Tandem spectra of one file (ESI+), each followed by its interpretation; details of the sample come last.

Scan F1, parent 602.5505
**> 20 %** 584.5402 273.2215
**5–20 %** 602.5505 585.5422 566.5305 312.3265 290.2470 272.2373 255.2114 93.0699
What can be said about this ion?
Ion formula probably C39H72NO3+.
Peak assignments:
  602.5505 C39H72NO3+ precursor
  584.5402 C39H70NO2+
  566.5305 C39H68NO+
  312.3265 C20H42NO+
  290.2470 C19H32NO+
  273.2215 C19H29O+
  272.2373 C19H30N+
  255.2114 C19H27+
  93.0699 C7H9+

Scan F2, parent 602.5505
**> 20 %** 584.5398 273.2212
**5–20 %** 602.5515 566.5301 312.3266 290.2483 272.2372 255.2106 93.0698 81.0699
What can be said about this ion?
Ion formula probably C39H72NO3+.
Peak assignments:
  602.5515 C39H72NO3+ precursor
  584.5398 C39H70NO2+
  566.5301 C39H68NO+
  312.3266 C20H42NO+
  290.2483 C19H32NO+
  273.2212 C19H29O+
  272.2372 C19H30N+
  255.2106 C19H27+
  93.0698 C7H9+
  81.0699 C6H9+

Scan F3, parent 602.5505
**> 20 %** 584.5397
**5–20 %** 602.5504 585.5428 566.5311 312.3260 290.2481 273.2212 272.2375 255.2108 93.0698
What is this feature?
Ion formula probably C39H72NO3+.
Peak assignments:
  602.5504 C39H72NO3+ precursor
  584.5397 C39H70NO2+
  566.5311 C39H68NO+
  312.3260 C20H42NO+
  290.2481 C19H32NO+
  273.2212 C19H29O+
  272.2375 C19H30N+
  255.2108 C19H27+
  93.0698 C7H9+

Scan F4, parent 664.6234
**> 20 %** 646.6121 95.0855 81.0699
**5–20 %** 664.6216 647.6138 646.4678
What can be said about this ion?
Ion formula probably C42H82NO4+.
Peak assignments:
  664.6216 C42H82NO4+ precursor
  646.6121 C42H80NO3+
  95.0855 C7H11+
  81.0699 C6H9+

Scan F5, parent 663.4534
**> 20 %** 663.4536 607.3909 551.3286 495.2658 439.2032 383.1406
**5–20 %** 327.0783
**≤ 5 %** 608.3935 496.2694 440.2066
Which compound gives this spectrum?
Neutral formula C42H63O4P ([M+H]+); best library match Tris(2,4-di-tert-butylphenyl)phosphate, SMILES CC(C)(C)c1ccc(OP(=O)(Oc2ccc(C(C)(C)C)cc2C(C)(C)C)Oc2ccc(C(C)(C)C)cc2C(C)(C)C)c(C(C)(C)C)c1.
Peak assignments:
  663.4536 C42H64O4P+ precursor
  607.3909 C38H56O4P+
  551.3286 C34H48O4P+
  495.2658 C30H40O4P+
  439.2032 C26H32O4P+
  383.1406 C22H24O4P+
  327.0783 C18H16O4P+

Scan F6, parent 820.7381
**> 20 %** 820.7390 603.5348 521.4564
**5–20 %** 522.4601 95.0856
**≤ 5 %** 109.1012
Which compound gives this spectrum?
[M+NH4]+ of TG 48:2, C51H94O6 (rule-based lipid annotation).
Peak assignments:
  820.7390 C51H98NO6+ precursor
  603.5348 C39H71O4+
  521.4564 C33H61O4+
  95.0856 C7H11+

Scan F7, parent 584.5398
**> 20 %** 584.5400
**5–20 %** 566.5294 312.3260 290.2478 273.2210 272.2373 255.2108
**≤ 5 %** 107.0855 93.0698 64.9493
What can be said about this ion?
Ion formula probably C39H70NO2+.
Peak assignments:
  584.5400 C39H70NO2+ precursor
  566.5294 C39H68NO+
  312.3260 C20H42NO+
  290.2478 C19H32NO+
  273.2210 C19H29O+
  272.2373 C19H30N+
  255.2108 C19H27+
  107.0855 C8H11+
  93.0698 C7H9+

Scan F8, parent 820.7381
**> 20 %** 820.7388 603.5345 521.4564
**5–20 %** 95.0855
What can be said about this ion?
C51H98NO6+; most likely C51H94O6 as [M+NH4]+. No structure assigned. Class: Glycerolipids.
Peak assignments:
  820.7388 C51H98NO6+ precursor
  603.5345 C39H71O4+
  521.4564 C33H61O4+
  95.0855 C7H11+
